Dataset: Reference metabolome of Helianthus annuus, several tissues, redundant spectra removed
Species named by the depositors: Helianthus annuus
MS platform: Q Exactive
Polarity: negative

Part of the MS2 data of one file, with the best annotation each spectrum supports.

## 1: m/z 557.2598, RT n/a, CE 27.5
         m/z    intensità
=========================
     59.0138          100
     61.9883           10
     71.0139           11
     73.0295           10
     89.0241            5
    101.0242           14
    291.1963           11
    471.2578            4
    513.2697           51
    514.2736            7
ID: C27H41O12-; most likely C27H42O12 as [M-H]-. No structure assigned.
Fragment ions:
  m/z 59.0138 C2H3O2-
  m/z 71.0139 C3H3O2-
  m/z 73.0295 C3H5O2-
  m/z 89.0241 C3H5O3-
  m/z 101.0242 C4H5O3-

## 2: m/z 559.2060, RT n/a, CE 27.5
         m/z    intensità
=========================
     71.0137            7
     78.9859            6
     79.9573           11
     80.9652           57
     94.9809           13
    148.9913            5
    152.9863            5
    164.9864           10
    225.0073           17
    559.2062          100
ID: C22H39O14S-; most likely C22H40O14S as [M-H]-. No structure assigned.
Fragment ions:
  m/z 71.0137 C3H3O2-
  m/z 78.9859 CH3O2S-
  m/z 80.9652 HO3S-
  m/z 94.9809 CH3O3S-
  m/z 148.9913 C4H5O4S-
  m/z 152.9863 C3H5O5S-
  m/z 164.9864 C4H5O5S-
  m/z 225.0073 C6H9O7S-
  m/z 559.2062 C22H39O14S- (precursor)

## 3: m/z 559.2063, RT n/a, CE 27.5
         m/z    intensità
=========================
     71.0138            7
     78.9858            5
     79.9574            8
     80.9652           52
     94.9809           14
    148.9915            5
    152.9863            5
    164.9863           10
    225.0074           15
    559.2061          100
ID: C22H39O14S-; most likely C22H40O14S as [M-H]-. No structure assigned.
Fragment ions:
  m/z 71.0138 C3H3O2-
  m/z 78.9858 CH3O2S-
  m/z 80.9652 HO3S-
  m/z 94.9809 CH3O3S-
  m/z 148.9915 C4H5O4S-
  m/z 152.9863 C3H5O5S-
  m/z 164.9863 C4H5O5S-
  m/z 225.0074 C6H9O7S-
  m/z 559.2061 C22H39O14S- (precursor)

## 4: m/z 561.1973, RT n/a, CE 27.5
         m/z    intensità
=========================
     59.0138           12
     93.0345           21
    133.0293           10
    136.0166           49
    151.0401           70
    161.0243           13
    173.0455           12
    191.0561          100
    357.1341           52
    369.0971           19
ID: C28H33O12-; most likely C28H34O12 as [M-H]-. No structure assigned.
Fragment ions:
  m/z 59.0138 C2H3O2-
  m/z 93.0345 C6H5O-
  m/z 133.0293 C8H5O2-
  m/z 136.0166 C7H4O3-•
  m/z 151.0401 C8H7O3-
  m/z 161.0243 C9H5O3-
  m/z 173.0455 C7H9O5-
  m/z 191.0561 C7H11O6-

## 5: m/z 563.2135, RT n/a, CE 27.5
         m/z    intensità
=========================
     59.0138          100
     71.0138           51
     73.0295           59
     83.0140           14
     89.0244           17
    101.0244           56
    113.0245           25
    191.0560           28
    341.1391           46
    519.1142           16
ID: Ion formula C28H35O12-; adduct and structure open.
Fragment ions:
  m/z 59.0138 C2H3O2-
  m/z 71.0138 C3H3O2-
  m/z 73.0295 C3H5O2-
  m/z 83.0140 C4H3O2-
  m/z 89.0244 C3H5O3-
  m/z 101.0244 C4H5O3-
  m/z 113.0245 C5H5O3-
  m/z 191.0560 C7H11O6-

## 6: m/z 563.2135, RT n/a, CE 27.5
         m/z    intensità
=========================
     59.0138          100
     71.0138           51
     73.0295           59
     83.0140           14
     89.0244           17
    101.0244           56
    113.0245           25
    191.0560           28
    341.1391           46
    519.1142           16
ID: Ion formula C28H35O12-; adduct and structure open.
Fragment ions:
  m/z 59.0138 C2H3O2-
  m/z 71.0138 C3H3O2-
  m/z 73.0295 C3H5O2-
  m/z 83.0140 C4H3O2-
  m/z 89.0244 C3H5O3-
  m/z 101.0244 C4H5O3-
  m/z 113.0245 C5H5O3-
  m/z 191.0560 C7H11O6-

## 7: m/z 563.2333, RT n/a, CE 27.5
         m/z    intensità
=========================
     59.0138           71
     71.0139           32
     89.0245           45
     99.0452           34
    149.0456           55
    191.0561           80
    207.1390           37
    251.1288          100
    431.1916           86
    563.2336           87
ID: C25H39O14-; most likely C25H40O14 as [M-H]-. No structure assigned.
Fragment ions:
  m/z 59.0138 C2H3O2-
  m/z 71.0139 C3H3O2-
  m/z 89.0245 C3H5O3-
  m/z 99.0452 C5H7O2-
  m/z 149.0456 C5H9O5-
  m/z 191.0561 C7H11O6-
  m/z 207.1390 C13H19O2-
  m/z 251.1288 C14H19O4-
  m/z 563.2336 C25H39O14- (precursor)

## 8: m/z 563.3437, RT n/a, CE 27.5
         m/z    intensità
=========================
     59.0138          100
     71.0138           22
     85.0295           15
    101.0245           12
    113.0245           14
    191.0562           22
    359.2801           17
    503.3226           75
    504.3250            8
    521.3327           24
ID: Ion formula C28H51O11-; adduct and structure open.
Fragment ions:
  m/z 59.0138 C2H3O2-
  m/z 71.0138 C3H3O2-
  m/z 85.0295 C4H5O2-
  m/z 101.0245 C4H5O3-
  m/z 113.0245 C5H5O3-
  m/z 191.0562 C7H11O6-
  m/z 503.3226 C26H47O9- (loss of C2H4O2)

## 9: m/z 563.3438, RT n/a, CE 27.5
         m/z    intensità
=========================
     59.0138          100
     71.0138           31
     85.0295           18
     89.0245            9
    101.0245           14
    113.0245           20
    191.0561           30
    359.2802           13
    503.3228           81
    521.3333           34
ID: Ion formula C28H51O11-; adduct and structure open.
Fragment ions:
  m/z 59.0138 C2H3O2-
  m/z 71.0138 C3H3O2-
  m/z 85.0295 C4H5O2-
  m/z 89.0245 C3H5O3-
  m/z 101.0245 C4H5O3-
  m/z 113.0245 C5H5O3-
  m/z 191.0561 C7H11O6-
  m/z 503.3228 C26H47O9- (loss of C2H4O2)
  m/z 521.3333 C26H49O10- (loss of C2H2O)

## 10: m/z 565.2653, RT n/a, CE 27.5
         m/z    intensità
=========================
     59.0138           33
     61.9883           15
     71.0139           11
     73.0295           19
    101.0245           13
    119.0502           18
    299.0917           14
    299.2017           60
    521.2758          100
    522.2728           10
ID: Ion formula C29H41O11-; adduct and structure open.
Fragment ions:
  m/z 59.0138 C2H3O2-
  m/z 71.0139 C3H3O2-
  m/z 73.0295 C3H5O2-
  m/z 101.0245 C4H5O3-
  m/z 119.0502 C8H7O-
  m/z 299.2017 C20H27O2-
  m/z 521.2758 C28H41O9- (loss of CO2)

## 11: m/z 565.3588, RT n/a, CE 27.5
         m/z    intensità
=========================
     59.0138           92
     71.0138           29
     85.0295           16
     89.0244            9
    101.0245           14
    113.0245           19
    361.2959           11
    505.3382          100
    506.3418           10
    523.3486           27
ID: Ion formula C28H53O11-; adduct and structure open.
Fragment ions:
  m/z 59.0138 C2H3O2-
  m/z 71.0138 C3H3O2-
  m/z 85.0295 C4H5O2-
  m/z 89.0244 C3H5O3-
  m/z 101.0245 C4H5O3-
  m/z 113.0245 C5H5O3-
  m/z 505.3382 C26H49O9- (loss of C2H4O2)

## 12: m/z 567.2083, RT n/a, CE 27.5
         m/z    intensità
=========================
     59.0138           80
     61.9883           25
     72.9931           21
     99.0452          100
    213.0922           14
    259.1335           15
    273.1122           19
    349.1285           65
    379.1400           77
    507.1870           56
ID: Ion formula C27H35O13-; adduct and structure open.
Fragment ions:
  m/z 59.0138 C2H3O2-
  m/z 72.9931 C2HO3-
  m/z 99.0452 C5H7O2-
  m/z 213.0922 C14H13O2-
  m/z 379.1400 C19H23O8-

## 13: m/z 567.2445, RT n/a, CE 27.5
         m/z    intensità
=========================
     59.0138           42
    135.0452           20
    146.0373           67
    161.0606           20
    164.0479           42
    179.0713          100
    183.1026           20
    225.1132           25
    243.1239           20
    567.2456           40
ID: C28H39O12-; most likely C28H40O12 as [M-H]-. No structure assigned.
Fragment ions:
  m/z 59.0138 C2H3O2-
  m/z 135.0452 C8H7O2-
  m/z 146.0373 C9H6O2-•
  m/z 161.0606 C10H9O2-
  m/z 164.0479 C9H8O3-•
  m/z 179.0713 C10H11O3-
  m/z 183.1026 C10H15O3-
  m/z 225.1132 C12H17O4-
  m/z 243.1239 C12H19O5-
  m/z 567.2456 C28H39O12- (precursor)

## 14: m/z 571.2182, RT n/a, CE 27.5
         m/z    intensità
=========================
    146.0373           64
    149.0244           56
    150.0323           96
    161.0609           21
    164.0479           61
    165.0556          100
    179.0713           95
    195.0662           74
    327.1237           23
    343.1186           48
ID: C30H35O11-; most likely C30H36O11 as [M-H]-. No structure assigned.
Fragment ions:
  m/z 146.0373 C9H6O2-•
  m/z 149.0244 C8H5O3-
  m/z 150.0323 C8H6O3-•
  m/z 161.0609 C10H9O2-
  m/z 164.0479 C9H8O3-•
  m/z 165.0556 C9H9O3-
  m/z 179.0713 C10H11O3-
  m/z 195.0662 C10H11O4-
  m/z 327.1237 C19H19O5-

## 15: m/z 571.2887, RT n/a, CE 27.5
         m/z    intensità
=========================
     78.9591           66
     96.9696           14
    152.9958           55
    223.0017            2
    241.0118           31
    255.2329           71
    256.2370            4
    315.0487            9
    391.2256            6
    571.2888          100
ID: [M-H]- of LPI 16:0, C25H49O12P (rule-based lipid annotation).
Fragment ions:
  m/z 78.9591 O3P-
  m/z 96.9696 H2O4P-
  m/z 152.9958 C3H6O5P-
  m/z 241.0118 C6H10O8P-
  m/z 255.2329 C16H31O2-
  m/z 315.0487 C9H16O10P-
  m/z 391.2256 C19H36O6P-
  m/z 571.2888 C25H48O12P- (precursor)

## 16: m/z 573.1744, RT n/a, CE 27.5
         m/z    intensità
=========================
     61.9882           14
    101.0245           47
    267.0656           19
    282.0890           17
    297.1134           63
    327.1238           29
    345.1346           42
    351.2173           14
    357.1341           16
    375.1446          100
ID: Ion formula C26H34ClO12-; adduct and structure open.
Fragment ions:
  m/z 101.0245 C4H5O3-
  m/z 267.0656 C10H16ClO6-
  m/z 297.1134 C18H17O4-
  m/z 327.1238 C19H19O5-
  m/z 345.1346 C19H21O6-
  m/z 357.1341 C14H26ClO8-
  m/z 375.1446 C14H28ClO9-

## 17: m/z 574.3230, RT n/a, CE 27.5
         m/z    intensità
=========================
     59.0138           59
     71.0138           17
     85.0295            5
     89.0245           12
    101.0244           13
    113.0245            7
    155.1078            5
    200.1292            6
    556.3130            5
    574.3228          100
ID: C28H48NO11-; most likely C28H49NO11 as [M-H]-. No structure assigned.
Fragment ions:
  m/z 59.0138 C2H3O2-
  m/z 71.0138 C3H3O2-
  m/z 85.0295 C4H5O2-
  m/z 89.0245 C3H5O3-
  m/z 101.0244 C4H5O3-
  m/z 113.0245 C5H5O3-
  m/z 155.1078 C9H15O2-
  m/z 200.1292 C10H18NO3-
  m/z 556.3130 C28H46NO10- (loss of H2O)
  m/z 574.3228 C28H48NO11- (precursor)

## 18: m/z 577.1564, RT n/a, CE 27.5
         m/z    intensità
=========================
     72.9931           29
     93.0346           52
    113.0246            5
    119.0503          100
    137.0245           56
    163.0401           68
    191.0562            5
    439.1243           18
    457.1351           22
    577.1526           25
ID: C27H29O14-; most likely C27H30O14 as [M-H]-. No structure assigned.
Fragment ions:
  m/z 72.9931 C2HO3-
  m/z 93.0346 C6H5O-
  m/z 113.0246 C5H5O3-
  m/z 119.0503 C8H7O-
  m/z 137.0245 C7H5O3-
  m/z 163.0401 C9H7O3-
  m/z 191.0562 C7H11O6-
  m/z 457.1351 C20H25O12-
  m/z 577.1526 C27H29O14- (precursor)

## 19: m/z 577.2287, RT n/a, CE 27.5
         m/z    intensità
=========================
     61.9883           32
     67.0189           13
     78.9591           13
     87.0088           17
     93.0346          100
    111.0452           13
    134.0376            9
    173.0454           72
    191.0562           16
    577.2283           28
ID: Ion formula C29H37O12-; adduct and structure open.
Fragment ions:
  m/z 67.0189 C4H3O-
  m/z 87.0088 C3H3O3-
  m/z 93.0346 C6H5O-
  m/z 111.0452 C6H7O2-
  m/z 173.0454 C7H9O5-
  m/z 191.0562 C7H11O6-
  m/z 577.2283 C29H37O12- (precursor)

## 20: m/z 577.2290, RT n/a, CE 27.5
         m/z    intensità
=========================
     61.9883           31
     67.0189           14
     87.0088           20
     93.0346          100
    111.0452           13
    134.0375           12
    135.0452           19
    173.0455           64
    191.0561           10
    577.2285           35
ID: Ion formula C29H37O12-; adduct and structure open.
Fragment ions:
  m/z 67.0189 C4H3O-
  m/z 87.0088 C3H3O3-
  m/z 93.0346 C6H5O-
  m/z 111.0452 C6H7O2-
  m/z 134.0375 C8H6O2-•
  m/z 135.0452 C8H7O2-
  m/z 173.0455 C7H9O5-
  m/z 191.0561 C7H11O6-
  m/z 577.2285 C29H37O12- (precursor)

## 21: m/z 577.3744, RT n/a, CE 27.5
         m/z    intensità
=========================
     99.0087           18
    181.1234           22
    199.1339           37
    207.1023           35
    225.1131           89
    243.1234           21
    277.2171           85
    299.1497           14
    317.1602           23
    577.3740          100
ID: Ion formula C33H53O8-; adduct and structure open.
Fragment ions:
  m/z 99.0087 C4H3O3-
  m/z 181.1234 C11H17O2-
  m/z 199.1339 C11H19O3-
  m/z 207.1023 C12H15O3-
  m/z 225.1131 C12H17O4-
  m/z 577.3740 C33H53O8- (precursor)

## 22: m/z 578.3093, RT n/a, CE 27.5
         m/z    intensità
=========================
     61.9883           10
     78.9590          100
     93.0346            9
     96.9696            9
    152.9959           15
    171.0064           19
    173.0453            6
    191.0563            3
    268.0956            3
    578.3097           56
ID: Ion formula C27H49NO10P-; adduct and structure open.
Fragment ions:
  m/z 78.9590 O3P-
  m/z 93.0346 C6H5O-
  m/z 96.9696 H2O4P-
  m/z 152.9959 C3H6O5P-
  m/z 171.0064 C3H8O6P-
  m/z 173.0453 C7H9O5-
  m/z 578.3097 C27H49NO10P- (precursor)

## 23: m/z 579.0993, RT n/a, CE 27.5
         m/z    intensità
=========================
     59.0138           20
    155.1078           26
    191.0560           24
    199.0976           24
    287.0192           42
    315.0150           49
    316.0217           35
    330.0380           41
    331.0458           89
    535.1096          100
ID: C25H23O16-; most likely C25H24O16 as [M-H]-. No structure assigned. Likely class: Flavonoids.
Fragment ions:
  m/z 59.0138 C2H3O2-
  m/z 155.1078 C9H15O2-
  m/z 191.0560 C7H11O6-
  m/z 199.0976 C10H15O4-
  m/z 535.1096 C24H23O14- (loss of CO2)

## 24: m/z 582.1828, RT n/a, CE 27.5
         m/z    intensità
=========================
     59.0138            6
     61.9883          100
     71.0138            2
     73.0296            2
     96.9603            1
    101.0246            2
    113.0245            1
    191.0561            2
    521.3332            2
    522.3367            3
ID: The ion is best explained as C26H32NO14-.
Fragment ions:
  m/z 59.0138 C2H3O2-

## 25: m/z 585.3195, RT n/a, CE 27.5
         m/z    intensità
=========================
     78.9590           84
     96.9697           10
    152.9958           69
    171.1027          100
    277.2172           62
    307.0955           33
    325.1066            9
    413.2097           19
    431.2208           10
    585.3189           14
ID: Ion formula C30H50O9P-; adduct and structure open.
Fragment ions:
  m/z 78.9590 O3P-
  m/z 96.9697 H2O4P-
  m/z 152.9958 C3H6O5P-
  m/z 171.1027 C9H15O3-
  m/z 277.2172 C18H29O2-
  m/z 307.0955 C12H20O7P-
  m/z 325.1066 C12H22O8P-
  m/z 431.2208 C21H36O7P-
  m/z 585.3189 C30H50O9P- (precursor)

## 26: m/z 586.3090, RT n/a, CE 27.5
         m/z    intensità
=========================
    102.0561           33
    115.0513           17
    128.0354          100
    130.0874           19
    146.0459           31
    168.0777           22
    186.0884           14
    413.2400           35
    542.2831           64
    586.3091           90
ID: C26H44N5O10-; most likely C26H45N5O10 as [M-H]-. No structure assigned.
Fragment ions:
  m/z 102.0561 C4H8NO2-
  m/z 115.0513 C4H7N2O2-
  m/z 128.0354 C5H6NO3-
  m/z 130.0874 C6H12NO2-
  m/z 146.0459 C5H8NO4-
  m/z 168.0777 C7H10N3O2-
  m/z 186.0884 C7H12N3O3-
  m/z 413.2400 C18H37O10-
  m/z 542.2831 C24H40N5O9- (loss of C2H4O)
  m/z 586.3091 C26H44N5O10- (precursor)

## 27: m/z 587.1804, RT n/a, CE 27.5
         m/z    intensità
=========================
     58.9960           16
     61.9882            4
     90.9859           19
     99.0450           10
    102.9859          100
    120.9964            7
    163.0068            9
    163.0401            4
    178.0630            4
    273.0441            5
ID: Best formula C26H27F3N8O3S as [M-H]-; not identified further.
Fragment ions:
  m/z 58.9960 C2H3S-
  m/z 90.9859 C2H3O2S-
  m/z 99.0450 C5H7O2-
  m/z 102.9859 C3H3O2S-
  m/z 120.9964 C3H5O3S-

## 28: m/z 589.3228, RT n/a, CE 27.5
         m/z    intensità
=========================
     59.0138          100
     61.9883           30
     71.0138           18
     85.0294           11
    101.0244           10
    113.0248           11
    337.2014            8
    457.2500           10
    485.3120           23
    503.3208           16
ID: Ion formula C29H49O12-; adduct and structure open.
Fragment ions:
  m/z 59.0138 C2H3O2-
  m/z 71.0138 C3H3O2-
  m/z 85.0294 C4H5O2-
  m/z 101.0244 C4H5O3-
  m/z 113.0248 C5H5O3-
  m/z 485.3120 C26H45O8-

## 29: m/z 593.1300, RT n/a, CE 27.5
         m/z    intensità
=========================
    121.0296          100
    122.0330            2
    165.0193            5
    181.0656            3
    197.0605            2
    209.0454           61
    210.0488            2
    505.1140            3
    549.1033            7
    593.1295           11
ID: C30H25O13-; most likely C30H26O13 as [M-H]-. No structure assigned.
Structure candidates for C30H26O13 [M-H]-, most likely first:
  O=C(O)c1ccc(C(=O)OCCOC(=O)c2ccc(C(=O)OCCOC(=O)c3ccc(C(=O)OCCO)cc3)cc2)cc1, p=29%
  none of these, p=71%
Fragment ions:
  m/z 121.0296 C7H5O2-
  m/z 165.0193 C8H5O4-
  m/z 209.0454 C10H9O5-
  m/z 593.1295 C30H25O13- (precursor)

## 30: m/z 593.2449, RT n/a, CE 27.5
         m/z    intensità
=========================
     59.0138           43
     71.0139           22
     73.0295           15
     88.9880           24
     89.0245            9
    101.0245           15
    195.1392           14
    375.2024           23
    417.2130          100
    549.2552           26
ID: Ion formula C26H41O15-; adduct and structure open.
Fragment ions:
  m/z 59.0138 C2H3O2-
  m/z 71.0139 C3H3O2-
  m/z 73.0295 C3H5O2-
  m/z 88.9880 C2HO4-
  m/z 89.0245 C3H5O3-
  m/z 101.0245 C4H5O3-
  m/z 195.1392 C12H19O2-
  m/z 375.2024 C18H31O8-
  m/z 417.2130 C20H33O9-
  m/z 549.2552 C25H41O13- (loss of CO2)
